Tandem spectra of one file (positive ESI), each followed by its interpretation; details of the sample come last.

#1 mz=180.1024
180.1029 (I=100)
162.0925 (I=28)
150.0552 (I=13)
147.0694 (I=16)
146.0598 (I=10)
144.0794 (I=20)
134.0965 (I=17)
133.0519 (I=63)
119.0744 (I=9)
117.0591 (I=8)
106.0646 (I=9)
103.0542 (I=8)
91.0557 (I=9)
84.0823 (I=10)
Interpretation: Ion C10H14NO2+, likely [M+H]+ of C10H13NO2; structure open. Eluted at 0.6 min.
Structure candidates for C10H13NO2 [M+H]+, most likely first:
- 2-ethyl-7-hydroxy-6,7-dihydro-5H-indolizin-3-one, CCC1=CC2=CC(O)CCN2C1=O (6%)
- 5-(2-ethyl-1-hydroxycyclopropyl)-1H-pyridin-2-one, CCC1CC1(O)c1ccc(=O)[nH]c1 (4%)
- 8-hydroxy-5-methyl-5,6,7,8-tetrahydro-1H-quinolin-4-one, CC1CCC(O)c2[nH]ccc(=O)c21 (3%)
- other (87%)
Assigned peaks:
- 84.0823 C5H10N+ (C5H4O2 lost)
- 91.0557 C7H7+ (C3H7NO2 lost)
- 103.0542 C8H7+ (C2H7NO2 lost)
- 106.0646 C7H8N+ (C3H6O2 lost)
- 134.0965 C9H12N+ (CH2O2 lost)
- 144.0794 C10H10N+ (2 H2O lost)
- 146.0598 C9H8NO+ (CH6O lost)
- 150.0552 C8H8NO2+ (C2H6 lost)
- 162.0925 C10H12NO+ (H2O lost)
- 180.1029 C10H14NO2+ precursor

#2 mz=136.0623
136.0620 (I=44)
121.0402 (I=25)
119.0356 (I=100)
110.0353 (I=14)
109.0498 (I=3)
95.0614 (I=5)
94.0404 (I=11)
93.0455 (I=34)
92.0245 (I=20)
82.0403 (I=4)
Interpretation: Tentative: Adenine (C5H5N5, [M+H]+), Nc1ncnc2[nH]cnc12, or a close isomer. Belongs to Organoheterocyclic compounds > Imidazopyrimidines. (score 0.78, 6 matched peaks). Eluted at 0.3 min.
Assigned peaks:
- 82.0403 C3H4N3+ (C2H2N2 lost)
- 92.0245 C4H2N3+ (CH4N2 lost)
- 94.0404 C4H4N3+ (CH2N2 lost)
- 109.0498 C4H5N4+ (HCN lost)
- 119.0356 C5H3N4+ (NH3 lost)
- 136.0620 C5H6N5+ precursor

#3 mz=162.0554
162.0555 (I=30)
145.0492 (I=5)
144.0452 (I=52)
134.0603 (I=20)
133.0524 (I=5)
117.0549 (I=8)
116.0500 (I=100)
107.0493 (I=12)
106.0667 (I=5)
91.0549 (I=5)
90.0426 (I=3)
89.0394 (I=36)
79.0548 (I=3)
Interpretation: Ion formula C9H8NO2+; adduct and structure open. Likely class: Quinolines and derivatives. Eluted at 2.4 min.
Assigned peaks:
- 89.0394 C7H5+ (C2H3NO2 lost)
- 91.0549 C7H7+ (C2HNO2 lost)
- 106.0667 C7H8N+ (C2O2 lost)
- 107.0493 C7H7O+ (C2HNO lost)
- 116.0500 C8H6N+ (CH2O2 lost)
- 134.0603 C8H8NO+ (CO lost)
- 144.0452 C9H6NO+ (H2O lost)
- 162.0555 C9H8NO2+ precursor

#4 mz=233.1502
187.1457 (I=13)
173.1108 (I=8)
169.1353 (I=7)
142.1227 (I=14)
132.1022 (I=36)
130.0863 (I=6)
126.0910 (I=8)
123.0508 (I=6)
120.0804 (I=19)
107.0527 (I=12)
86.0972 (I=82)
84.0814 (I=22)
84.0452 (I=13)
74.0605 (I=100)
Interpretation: Ion C10H21N2O4+, likely [M+H]+ of C10H20N2O4; structure open. Likely class: Carboxylic acids and derivatives. Eluted at 0.9 min.
Structure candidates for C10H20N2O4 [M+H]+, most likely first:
- Thr-Ile, CCC(C)C(NC(=O)C(N)C(C)O)C(=O)O (18%)
- Threonylleucine, CC(C)CC(NC(=O)C(N)C(C)O)C(=O)O (6%)
- other (76%)
Assigned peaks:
- 74.0605 C3H8NO+ (C7H13NO3 lost)
- 84.0452 C4H6NO+ (C6H15NO3 lost)
- 84.0814 C5H10N+ (C5H11NO4 lost)
- 86.0972 C5H12N+ (C5H9NO4 lost)
- 120.0804 C8H10N+ (C2H11NO4 lost)
- 126.0910 C7H12NO+ (C3H9NO3 lost)
- 130.0863 C6H12NO2+ (C4H9NO2 lost)
- 132.1022 C6H14NO2+ (C4H7NO2 lost)
- 142.1227 C8H16NO+ (C2H5NO3 lost)
- 169.1353 C9H17N2O+ (CH2O2 + H2O lost)
- 187.1457 C9H19N2O2+ (CH2O2 lost)

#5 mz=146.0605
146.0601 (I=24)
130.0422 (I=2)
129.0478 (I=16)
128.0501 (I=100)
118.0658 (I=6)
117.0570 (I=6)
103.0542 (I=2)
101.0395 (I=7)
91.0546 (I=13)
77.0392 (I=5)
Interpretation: Ion formula C9H8NO+; adduct and structure open. Likely class: Isoquinolines and derivatives. Possibly formed in the source. Eluted at 2.9 min.
Assigned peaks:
- 77.0392 C6H5+ (C3H3NO lost)
- 91.0546 C7H7+ (C2HNO lost)
- 101.0395 C8H5+ (CH3NO lost)
- 118.0658 C8H8N+ (CO lost)
- 128.0501 C9H6N+ (H2O lost)
- 146.0601 C9H8NO+ precursor

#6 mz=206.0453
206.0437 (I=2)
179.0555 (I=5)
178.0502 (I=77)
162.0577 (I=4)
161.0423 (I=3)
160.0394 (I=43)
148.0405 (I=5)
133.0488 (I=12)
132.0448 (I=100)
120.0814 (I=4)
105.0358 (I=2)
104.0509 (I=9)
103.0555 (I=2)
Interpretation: xanthurenic acid, C10H7NO4, [M+H]+, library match (level 2). SMILES O=C(O)c1cc(=O)c2cccc(O)c2[nH]1. Compound class: Quinolines and derivatives. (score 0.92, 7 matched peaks). Eluted at 1.9 min.
Assigned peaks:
- 104.0509 C7H6N+ (C3H2O4 lost)
- 132.0448 C8H6NO+ (C2H2O3 lost)
- 160.0394 C9H6NO2+ (CH2O2 lost)
- 178.0502 C9H8NO3+ (CO lost)
- 206.0437 C10H8NO4+ precursor

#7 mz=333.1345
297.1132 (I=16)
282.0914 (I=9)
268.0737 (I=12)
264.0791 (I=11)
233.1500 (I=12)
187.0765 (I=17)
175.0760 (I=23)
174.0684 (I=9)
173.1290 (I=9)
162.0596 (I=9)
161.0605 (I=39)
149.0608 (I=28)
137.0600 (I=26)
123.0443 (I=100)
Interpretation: Ion C18H21O6+, likely [M+H]+ of C18H20O6; structure open. Eluted at 3.0 min.
Assigned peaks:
- 123.0443 C7H7O2+
- 137.0600 C8H9O2+ (C10H12O4 lost)
- 149.0608 C9H9O2+ (C9H12O4 lost)
- 161.0605 C10H9O2+ (C8H12O4 lost)
- 175.0760 C11H11O2+ (C7H10O4 lost)
- 187.0765 C12H11O2+ (C6H10O4 lost)
- 297.1132 C18H17O4+ (2 H2O lost)

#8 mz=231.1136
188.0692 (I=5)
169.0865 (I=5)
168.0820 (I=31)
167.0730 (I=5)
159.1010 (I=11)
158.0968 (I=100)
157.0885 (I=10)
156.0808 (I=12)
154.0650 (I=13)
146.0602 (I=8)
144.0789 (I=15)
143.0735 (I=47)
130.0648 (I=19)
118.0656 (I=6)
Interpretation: [M+H]+ of Tetrahydroharman-3-carboxylic acid (C13H14N2O2); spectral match. CC1NC(C(=O)O)Cc2c1[nH]c1ccccc21 Isomers are not excluded. Belongs to Alkaloids and derivatives / Harmala alkaloids. Eluted at 2.5 min.
Assigned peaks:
- 118.0656 C8H8N+ (C5H7NO2 lost)
- 130.0648 C9H8N+ indolylmethyl (quinolinium)
- 146.0602 C9H8NO+ (C4H7NO lost)
- 154.0650 C11H8N+ (C2H7NO2 lost)
- 156.0808 C11H10N+ (C2H5NO2 lost)
- 158.0968 C11H12N+ (C2H3NO2 lost)
- 168.0820 C12H10N+ (CH5NO2 lost)
- 188.0692 C11H10NO2+ (C2H5N lost)

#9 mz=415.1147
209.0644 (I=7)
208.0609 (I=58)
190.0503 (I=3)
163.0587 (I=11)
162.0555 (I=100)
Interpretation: Ion formula C20H19N2O8+; adduct and structure open. Eluted at 2.4 min.
Assigned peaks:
- 162.0555 C9H8NO2+
- 208.0609 C10H10NO4+

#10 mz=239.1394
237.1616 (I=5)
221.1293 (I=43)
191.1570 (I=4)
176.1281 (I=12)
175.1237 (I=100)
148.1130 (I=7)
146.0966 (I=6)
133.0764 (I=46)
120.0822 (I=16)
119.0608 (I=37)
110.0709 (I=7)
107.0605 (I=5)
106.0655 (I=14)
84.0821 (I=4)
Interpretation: Ion C12H19N2O3+, likely [M+H]+ of C12H18N2O3; structure open. Likely class: Carboxylic acids and derivatives. Eluted at 2.9 min.
Assigned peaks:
- 106.0655 C7H8N+ (C5H11NO3 lost)
- 107.0605 C6H7N2+ (C6H12O3 lost)
- 119.0608 C7H7N2+ (C5H12O3 lost)
- 120.0822 C8H10N+ (C4H9NO3 lost)
- 133.0764 C8H9N2+ (C4H10O3 lost)
- 146.0966 C10H12N+ (C2H7NO3 lost)
- 148.1130 C10H14N+ (C2H5NO3 lost)
- 175.1237 C11H15N2+ (CH2O2 + H2O lost)
- 221.1293 C12H17N2O2+ (H2O lost)

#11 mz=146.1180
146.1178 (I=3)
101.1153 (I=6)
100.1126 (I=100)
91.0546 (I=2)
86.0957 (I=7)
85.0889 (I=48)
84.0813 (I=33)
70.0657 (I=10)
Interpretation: Ion formula C7H16NO2+; adduct and structure open. Likely class: Carboxylic acids and derivatives. Eluted at 0.4 min.
Assigned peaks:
- 70.0657 C4H8N+ (C3H8O2 lost)
- 84.0813 C5H10N+ (C2H6O2 lost)
- 86.0957 C5H12N+ (C2H4O2 lost)
- 100.1126 C6H14N+ (CH2O2 lost)
- 146.1178 C7H16NO2+ precursor

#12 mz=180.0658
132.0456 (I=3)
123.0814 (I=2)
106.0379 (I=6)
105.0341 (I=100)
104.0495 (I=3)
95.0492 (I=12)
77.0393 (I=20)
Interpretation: Ion formula C9H10NO3+; adduct and structure open. Likely class: Benzene and substituted derivatives. Eluted at 2.0 min.
Assigned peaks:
- 77.0393 C6H5+ (C3H5NO3 lost)
- 95.0492 C6H7O+ (C3H3NO2 lost)
- 105.0341 C7H5O+ (C2H5NO2 lost)

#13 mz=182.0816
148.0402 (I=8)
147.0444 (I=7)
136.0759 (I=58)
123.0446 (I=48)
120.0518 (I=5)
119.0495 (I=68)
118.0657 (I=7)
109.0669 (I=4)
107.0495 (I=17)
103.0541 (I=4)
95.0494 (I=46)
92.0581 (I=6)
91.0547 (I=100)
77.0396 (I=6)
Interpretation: C9H11NO3, seen as [M+H]+. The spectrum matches Tyrosine, NC(Cc1ccc(O)cc1)C(=O)O (MSI level 2). Class: Carboxylic acids and derivatives. Eluted at 0.4 min.
Assigned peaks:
- 77.0396 C6H5+ phenyl
- 91.0547 C7H7+ benzyl/tropylium
- 95.0494 C6H7O+ from *c1ccc(O)cc1
- 103.0541 C8H7+ (CH5NO3 lost)
- 107.0495 C7H7O+ hydroxybenzyl
- 118.0657 C8H8N+ (CH2O2 + H2O lost)
- 119.0495 C8H7O+ (CH5NO2 lost)
- 123.0446 C7H7O2+ (C2H5NO lost)
- 136.0759 C8H10NO+ tyrosine immonium
- 147.0444 C9H7O2+ (H2O + NH3 lost)

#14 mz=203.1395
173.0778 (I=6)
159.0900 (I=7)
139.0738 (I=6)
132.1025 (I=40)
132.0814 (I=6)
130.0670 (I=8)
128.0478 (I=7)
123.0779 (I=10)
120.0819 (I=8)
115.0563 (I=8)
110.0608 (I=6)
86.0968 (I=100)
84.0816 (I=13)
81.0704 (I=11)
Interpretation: Ion formula C9H19N2O3+; adduct and structure open. Likely class: Carboxylic acids and derivatives. Eluted at 0.8 min.
Structure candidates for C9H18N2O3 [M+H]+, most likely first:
- Ala-Ile, CCC(C)C(NC(=O)C(C)N)C(=O)O (12%)
- Ala-Leu, CC(C)CC(NC(=O)C(C)N)C(=O)O (6%)
- other (82%)
Assigned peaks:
- 81.0704 C6H9+ (C3H10N2O3 lost)
- 84.0816 C5H10N+ (C4H9NO3 lost)
- 86.0968 C5H12N+ (C4H7NO3 lost)
- 110.0608 C6H8NO+ (C3H11NO2 lost)
- 120.0819 C8H10N+ (CH9NO3 lost)
- 123.0779 C3H11N2O3+ (C6H8 lost)
- 132.0814 C9H10N+ (H9NO3 lost)
- 132.1025 C6H14NO2+ (C3H5NO lost)
- 139.0738 C8H11O2+ (CH8N2O lost)

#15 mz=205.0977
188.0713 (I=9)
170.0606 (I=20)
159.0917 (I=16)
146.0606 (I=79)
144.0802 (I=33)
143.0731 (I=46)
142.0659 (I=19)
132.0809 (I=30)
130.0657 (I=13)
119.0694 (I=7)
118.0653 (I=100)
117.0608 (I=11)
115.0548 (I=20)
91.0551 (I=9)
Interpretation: Putatively Tryptophan (C11H12N2O2, [M+H]+): NC(Cc1c[nH]c2ccccc12)C(=O)O. Belongs to Organoheterocyclic compounds / Indoles and derivatives. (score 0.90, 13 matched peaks). Eluted at 1.3 min.
Assigned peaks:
- 91.0551 C7H7+ (C4H6N2O2 lost)
- 115.0548 C9H7+ (C2H6N2O2 lost)
- 118.0653 C8H8N+ from *c1c[nH]c2ccccc12
- 130.0657 C9H8N+ indolylmethyl (quinolinium)
- 132.0809 C9H10N+ from *Cc1c[nH]c2ccccc12
- 142.0659 C10H8N+ (CH5NO2 lost)
- 144.0802 C10H10N+ (CH3NO2 lost)
- 146.0606 C9H8NO+ (C2H5NO lost)
- 159.0917 C10H11N2+ tryptophan immonium
- 170.0606 C11H8NO+ (H2O + NH3 lost)
- 188.0713 C11H10NO2+ (NH3 lost)

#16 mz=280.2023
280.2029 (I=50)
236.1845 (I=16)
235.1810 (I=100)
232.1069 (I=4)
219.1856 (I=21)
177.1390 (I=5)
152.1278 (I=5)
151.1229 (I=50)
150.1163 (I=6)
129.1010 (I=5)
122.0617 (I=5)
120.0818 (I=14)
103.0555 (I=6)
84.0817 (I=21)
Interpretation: Ion formula C15H26N3O2+; adduct and structure open. Likely class: Carboxylic acids and derivatives. Eluted at 0.7 min.
Assigned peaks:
- 84.0817 C5H10N+ (C10H16N2O2 lost)
- 103.0555 C8H7+ (C7H19N3O2 lost)
- 120.0818 C8H10N+ (C7H16N2O2 lost)
- 122.0617 C7H8NO+ (C8H18N2O lost)
- 129.1010 C6H13N2O+ (C9H13NO lost)
- 151.1229 C9H15N2+ (C6H11NO2 lost)
- 177.1390 C11H17N2+ (C4H9NO2 lost)
- 219.1856 C14H23N2+ (CH3NO2 lost)
- 235.1810 C14H23N2O+ (CH3NO lost)
- 280.2029 C15H26N3O2+ precursor

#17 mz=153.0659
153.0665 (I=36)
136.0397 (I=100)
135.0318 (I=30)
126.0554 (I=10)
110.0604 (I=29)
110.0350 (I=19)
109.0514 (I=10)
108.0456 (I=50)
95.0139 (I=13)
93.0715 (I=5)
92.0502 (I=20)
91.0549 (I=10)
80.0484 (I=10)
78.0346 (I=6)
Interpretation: N1-Methyl-2-pyridone-5-carboxamide, Cn1cc(C(N)=O)ccc1=O; C7H8N2O2, [M+H]+. No standard was run. Likely class: Pyridines and derivatives. Eluted at 0.5 min.
Structure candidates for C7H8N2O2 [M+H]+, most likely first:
- N1-Methyl-2-pyridone-5-carboxamide, Cn1cc(C(N)=O)ccc1=O (94%)
- other (6%)
Assigned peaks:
- 78.0346 C5H4N+ (C2H5NO2 lost)
- 80.0484 C5H6N+ (C2H3NO2 lost)
- 92.0502 C6H6N+ (CH3NO2 lost)
- 95.0139 C5H3O2+ (C2H6N2 lost)
- 108.0456 C6H6NO+ (CH3NO lost)
- 110.0604 C6H8NO+ (HNCO lost)
- 126.0554 C6H8NO2+ (HCN lost)
- 136.0397 C7H6NO2+ (NH3 lost)
- 153.0665 C7H9N2O2+ precursor

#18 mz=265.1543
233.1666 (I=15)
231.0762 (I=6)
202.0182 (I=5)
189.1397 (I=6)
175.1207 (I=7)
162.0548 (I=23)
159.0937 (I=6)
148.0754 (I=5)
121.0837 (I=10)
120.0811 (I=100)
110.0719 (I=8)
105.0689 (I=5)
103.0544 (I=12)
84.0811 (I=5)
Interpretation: Ion C14H21N2O3+, likely [M+H]+ of C14H20N2O3; structure open. Likely class: Carboxylic acids and derivatives. Eluted at 2.5 min.
Structure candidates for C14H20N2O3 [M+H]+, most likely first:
- Phenylalanylvaline, CC(C)C(NC(=O)C(N)Cc1ccccc1)C(=O)O (40%)
- other (60%)
Assigned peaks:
- 84.0811 C5H10N+ (C9H11NO3 lost)
- 103.0544 C8H7+ (C6H14N2O3 lost)
- 105.0689 C8H9+ (C6H12N2O3 lost)
- 120.0811 C8H10N+ (C6H11NO3 lost)
- 148.0754 C9H10NO+ (C5H11NO2 lost)
- 159.0937 C10H11N2+ (C4H10O3 lost)
- 162.0548 C9H8NO2+ (C5H13NO lost)
- 189.1397 C12H17N2+ (C2H4O3 lost)

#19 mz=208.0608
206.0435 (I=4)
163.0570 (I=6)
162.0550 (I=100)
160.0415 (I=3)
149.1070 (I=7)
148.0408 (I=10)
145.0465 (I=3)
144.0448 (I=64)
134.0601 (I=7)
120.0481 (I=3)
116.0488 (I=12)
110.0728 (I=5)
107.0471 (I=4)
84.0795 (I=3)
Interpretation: Ion C10H10NO4+, likely [M+H]+ of C10H9NO4; structure open. Likely class: Indoles and derivatives. Eluted at 1.0 min.
Structure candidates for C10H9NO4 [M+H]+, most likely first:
- 2-(7-hydroxy-2-oxo-1,3-dihydroindol-3-yl)acetic acid, O=C(O)CC1C(=O)Nc2c(O)cccc21 (14%)
- 2-(6-hydroxy-2-oxo-1,3-dihydroindol-3-yl)acetic acid, O=C(O)CC1C(=O)Nc2cc(O)ccc21 (5%)
- 2-(5-hydroxy-2-oxo-1,3-dihydroindol-3-yl)acetic acid, O=C(O)CC1C(=O)Nc2ccc(O)cc21 (in silico) (3%)
- other (78%)
Assigned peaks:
- 116.0488 C8H6N+ (C2H4O4 lost)
- 134.0601 C8H8NO+ (C2H2O3 lost)
- 144.0448 C9H6NO+ (CH2O2 + H2O lost)
- 148.0408 C8H6NO2+ (C2H4O2 lost)
- 162.0550 C9H8NO2+ (CH2O2 lost)

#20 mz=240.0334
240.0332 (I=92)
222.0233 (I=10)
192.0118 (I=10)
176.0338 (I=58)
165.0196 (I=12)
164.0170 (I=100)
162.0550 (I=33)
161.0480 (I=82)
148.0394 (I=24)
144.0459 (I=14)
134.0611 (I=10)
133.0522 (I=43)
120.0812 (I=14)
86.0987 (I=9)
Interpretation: Ion C10H10NO4S+, likely [M+H]+ of C10H9NO4S; structure open. Eluted at 2.5 min.
Structure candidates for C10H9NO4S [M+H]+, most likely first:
- 4-hydroxy-3-methylsulfonyl-1H-quinolin-2-one, CS(=O)(=O)c1c(O)c2ccccc2[nH]c1=O (46%)
- other (54%)
Assigned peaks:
- 120.0812 C8H10N+ (C2O4S lost)
- 134.0611 C8H8NO+ (C2H2O3S lost)
- 144.0459 C9H6NO+ (CH4O3S lost)
- 148.0394 C8H6NO2+ (C2H4O2S lost)
- 162.0550 C9H8NO2+ (CH2O2S lost)
- 164.0170 C8H6NOS+ (C2H4O3 lost)
- 176.0338 C9H6NO3+ (CH4OS lost)
- 192.0118 C9H6NO2S+ (CH4O2 lost)
- 222.0233 C10H8NO3S+ (H2O lost)
- 240.0332 C10H10NO4S+ precursor

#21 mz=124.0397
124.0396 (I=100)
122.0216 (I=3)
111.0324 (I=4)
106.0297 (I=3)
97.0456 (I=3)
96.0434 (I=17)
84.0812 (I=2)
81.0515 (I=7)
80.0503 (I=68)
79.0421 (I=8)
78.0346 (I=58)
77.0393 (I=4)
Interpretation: [M+H]+, C6H5NO2, c1ccc(C(=O)O)cn1, nicotinic acid [level 2]. Belongs to Organoheterocyclic compounds / Pyridines and derivatives. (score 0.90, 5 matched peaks). Eluted at 0.3 min.
Assigned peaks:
- 78.0346 C5H4N+ (CH2O2 lost)
- 80.0503 C5H6N+ (CO2 lost)
- 96.0434 C5H6NO+ (CO lost)
- 106.0297 C6H4NO+ (H2O lost)
- 124.0396 C6H6NO2+ precursor

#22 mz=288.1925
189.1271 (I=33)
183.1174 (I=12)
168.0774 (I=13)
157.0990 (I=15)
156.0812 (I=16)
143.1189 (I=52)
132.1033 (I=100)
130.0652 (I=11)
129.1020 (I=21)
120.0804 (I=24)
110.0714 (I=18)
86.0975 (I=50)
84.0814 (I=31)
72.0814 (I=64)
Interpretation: Ion C13H26N3O4+, likely [M+H]+ of C13H25N3O4; structure open. Eluted at 2.9 min.
Structure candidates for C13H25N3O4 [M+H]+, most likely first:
- Val-Gly-Ile, CCC(C)C(NC(=O)CNC(=O)C(N)C(C)C)C(=O)O (8%)
- Val-Gly-Leu, CC(C)CC(NC(=O)CNC(=O)C(N)C(C)C)C(=O)O (5%)
- other (87%)
Assigned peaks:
- 72.0814 C4H10N+
- 84.0814 C5H10N+
- 86.0975 C5H12N+
- 110.0714 C5H8N3+ (C8H18O4 lost)
- 120.0804 C8H10N+ (C5H16N2O4 lost)
- 129.1020 C6H13N2O+ (C7H13NO3 lost)
- 130.0652 C9H8N+ (C4H18N2O4 lost)
- 132.1033 C6H14NO2+ (C7H12N2O2 lost)
- 143.1189 C7H15N2O+ (C6H11NO3 lost)
- 156.0812 C11H10N+ (C2H16N2O4 lost)
- 157.0990 C7H13N2O2+ (C6H13NO2 lost)

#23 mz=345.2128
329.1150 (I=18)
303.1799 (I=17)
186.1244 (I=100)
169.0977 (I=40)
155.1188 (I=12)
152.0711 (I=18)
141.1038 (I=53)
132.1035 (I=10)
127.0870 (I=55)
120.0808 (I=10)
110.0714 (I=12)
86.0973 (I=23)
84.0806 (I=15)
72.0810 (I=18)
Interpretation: Ion C15H29N4O5+, likely [M+H]+ of C15H28N4O5; structure open. Eluted at 2.7 min.
Structure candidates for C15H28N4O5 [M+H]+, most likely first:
- Asn-Val-Leu, CC(C)CC(NC(=O)C(NC(=O)C(N)CC(N)=O)C(C)C)C(=O)O (19%)
- Asn-Val-Ile, CCC(C)C(NC(=O)C(NC(=O)C(N)CC(N)=O)C(C)C)C(=O)O (5%)
- other (76%)
Assigned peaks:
- 72.0810 C4H10N+
- 84.0806 C5H10N+
- 86.0973 C5H12N+
- 110.0714 C5H8N3+
- 120.0808 C8H10N+
- 127.0870 C6H11N2O+
- 132.1035 C6H14NO2+
- 141.1038 C7H13N2O+
- 152.0711 C8H10NO2+ (C7H19N3O3 lost)
- 155.1188 C8H15N2O+ (C7H14N2O4 lost)
- 169.0977 C8H13N2O2+ (C7H16N2O3 lost)
- 186.1244 C8H16N3O2+ (C7H13NO3 lost)

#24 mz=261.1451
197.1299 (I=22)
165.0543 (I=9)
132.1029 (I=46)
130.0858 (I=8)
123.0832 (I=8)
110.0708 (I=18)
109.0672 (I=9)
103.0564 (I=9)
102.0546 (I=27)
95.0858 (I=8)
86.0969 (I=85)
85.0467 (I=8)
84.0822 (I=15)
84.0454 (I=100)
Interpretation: Ion C11H21N2O5+, likely [M+H]+ of C11H20N2O5; structure open. Likely class: Carboxylic acids and derivatives. Eluted at 0.9 min.
Structure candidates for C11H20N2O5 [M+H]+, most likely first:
- Glu-Leu, CC(C)CC(NC(=O)C(N)CCC(=O)O)C(=O)O (7%)
- glutamylisoleucine, CCC(C)C(NC(=O)C(N)CCC(=O)O)C(=O)O (4%)
- other (89%)
Assigned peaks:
- 84.0454 C4H6NO+ (C7H15NO4 lost)
- 84.0822 C5H10N+ (C6H11NO5 lost)
- 86.0969 C5H12N+ (C6H9NO5 lost)
- 95.0858 C7H11+ (C4H10N2O5 lost)
- 102.0546 C4H8NO2+ (C7H13NO3 lost)
- 130.0858 C6H12NO2+ (C5H9NO3 lost)
- 132.1029 C6H14NO2+ (C5H7NO3 lost)
- 165.0543 C9H9O3+ (C2H12N2O2 lost)
- 197.1299 C10H17N2O2+ (CH2O2 + H2O lost)

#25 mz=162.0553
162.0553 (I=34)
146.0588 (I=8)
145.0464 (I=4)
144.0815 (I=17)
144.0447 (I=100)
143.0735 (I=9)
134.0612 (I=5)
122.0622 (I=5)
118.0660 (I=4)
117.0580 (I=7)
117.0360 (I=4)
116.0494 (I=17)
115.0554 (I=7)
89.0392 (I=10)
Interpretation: Ion C9H8NO2+, likely [M+H]+ of C9H7NO2; structure open. Eluted at 1.9 min.
Structure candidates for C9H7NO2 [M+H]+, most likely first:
- 2,4-Quinolinediol, Oc1cc(O)c2ccccc2n1 (13%)
- 2,8-Quinolinediol, O=c1ccc2cccc(O)c2[nH]1 (6%)
- quinoline-2,6-diol, Oc1ccc2nc(O)ccc2c1 (4%)
- 7-hydroxy-1H-quinolin-2-one, O=c1ccc2ccc(O)cc2[nH]1 (4%)
- other (73%)
Assigned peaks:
- 89.0392 C7H5+ (C2H3NO2 lost)
- 116.0494 C8H6N+ (CH2O2 lost)
- 134.0612 C8H8NO+ (CO lost)
- 144.0447 C9H6NO+ (H2O lost)
- 162.0553 C9H8NO2+ precursor

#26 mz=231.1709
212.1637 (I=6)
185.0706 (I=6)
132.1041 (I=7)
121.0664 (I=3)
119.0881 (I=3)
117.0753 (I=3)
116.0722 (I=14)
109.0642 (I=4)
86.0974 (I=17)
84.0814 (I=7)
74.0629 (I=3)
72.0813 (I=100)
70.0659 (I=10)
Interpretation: Ion C11H23N2O3+, likely [M+H]+ of C11H22N2O3; structure open. Likely class: Carboxylic acids and derivatives. Eluted at 1.8 min.
Assigned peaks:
- 70.0659 C4H8N+ (C7H15NO3 lost)
- 72.0813 C4H10N+ (C7H13NO3 lost)
- 84.0814 C5H10N+ (C6H13NO3 lost)
- 86.0974 C5H12N+ (C6H11NO3 lost)
- 116.0722 C5H10NO2+ (C6H13NO lost)

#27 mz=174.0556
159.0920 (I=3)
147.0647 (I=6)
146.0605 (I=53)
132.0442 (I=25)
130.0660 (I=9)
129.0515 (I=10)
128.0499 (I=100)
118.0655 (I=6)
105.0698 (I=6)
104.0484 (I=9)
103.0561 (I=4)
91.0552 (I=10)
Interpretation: Ion formula C10H8NO2+; adduct and structure open. Likely class: Indoles and derivatives. Eluted at 2.9 min.
Structure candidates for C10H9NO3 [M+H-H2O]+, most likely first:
- (2-oxo-2,3-dihydro-1H-indol-3-yl)acetic acid, O=C(O)CC1C(O)=Nc2ccccc21 (30%)
- other (70%)
Assigned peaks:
- 91.0552 C7H7+ (C3HNO2 lost)
- 104.0484 C7H6N+ (C3H2O2 lost)
- 118.0655 C8H8N+ (C2O2 lost)
- 128.0499 C9H6N+ (CH2O2 lost)
- 130.0660 C9H8N+ (CO2 lost)
- 132.0442 C8H6NO+ (C2H2O lost)
- 146.0605 C9H8NO+ (CO lost)

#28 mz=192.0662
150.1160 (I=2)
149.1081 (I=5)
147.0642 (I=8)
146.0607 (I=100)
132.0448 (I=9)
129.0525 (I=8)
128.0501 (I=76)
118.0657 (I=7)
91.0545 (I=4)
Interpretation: (2-oxo-2,3-dihydro-1H-indol-3-yl)acetic acid, C10H9NO3, [M+H]+, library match (level 2). SMILES C(=O)(O)CC1C(=O)Nc2ccccc21 Could also be 2-oxo-1,2,3,4-tetrahydroquinoline-4-carboxylic acid (O=C1CC(C(=O)O)c2ccccc2N1). Compound class: Organoheterocyclic compounds / Indoles and derivatives. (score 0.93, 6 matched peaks). Eluted at 2.8 min.
Assigned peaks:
- 91.0545 C7H7+ (C3H3NO3 lost)
- 118.0657 C8H8N+ (C2H2O3 lost)
- 128.0501 C9H6N+ (CH2O2 + H2O lost)
- 132.0448 C8H6NO+ (C2H4O2 lost)
- 146.0607 C9H8NO+ (CH2O2 lost)

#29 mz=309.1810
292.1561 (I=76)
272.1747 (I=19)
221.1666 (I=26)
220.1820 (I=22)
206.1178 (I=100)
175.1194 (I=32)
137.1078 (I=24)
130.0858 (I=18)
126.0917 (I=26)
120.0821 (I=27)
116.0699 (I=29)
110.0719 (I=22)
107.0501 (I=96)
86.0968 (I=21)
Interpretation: Ion formula C16H25N2O4+; adduct and structure open. Eluted at 2.6 min.
Structure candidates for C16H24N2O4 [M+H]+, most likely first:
- NCCCN(CCCC(=O)O)C(=O)CCc1ccc(O)cc1 (in silico) (15%)
- other (85%)
Assigned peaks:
- 86.0968 C5H12N+
- 107.0501 C7H7O+
- 116.0699 C5H10NO2+ (C11H15NO2 lost)
- 120.0821 C8H10N+ (C8H15NO4 lost)
- 126.0917 C7H12NO+ (C9H13NO3 lost)
- 130.0858 C6H12NO2+ (C10H13NO2 lost)
- 137.1078 C8H13N2+ (C8H12O4 lost)
- 206.1178 C12H16NO2+ (C4H9NO2 lost)
- 221.1666 C13H21N2O+ (C3H4O3 lost)
- 292.1561 C16H22NO4+ (NH3 lost)

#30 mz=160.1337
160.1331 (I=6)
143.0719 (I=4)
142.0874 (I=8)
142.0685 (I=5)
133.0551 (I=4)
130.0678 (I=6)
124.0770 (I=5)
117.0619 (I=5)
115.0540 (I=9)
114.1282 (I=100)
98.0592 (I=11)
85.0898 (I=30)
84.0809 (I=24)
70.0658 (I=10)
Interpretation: Ion formula C8H18NO2+; adduct and structure open. Likely class: Carboxylic acids and derivatives. Eluted at 0.5 min.
Assigned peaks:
- 70.0658 C4H8N+ (C4H10O2 lost)
- 84.0809 C5H10N+ (C3H8O2 lost)
- 98.0592 C5H8NO+ (C3H10O lost)
- 114.1282 C7H16N+ (CH2O2 lost)
- 160.1331 C8H18NO2+ precursor

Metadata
Organism: Mus musculus
Acquired on: maXis
Preparation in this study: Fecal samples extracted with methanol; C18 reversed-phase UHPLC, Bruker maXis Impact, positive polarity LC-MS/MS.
Run details: extract: methanol; method: C18 RP-UHPLC, positive mode, maXis Impact; material: feces
Title: SEED Mouse Fecal
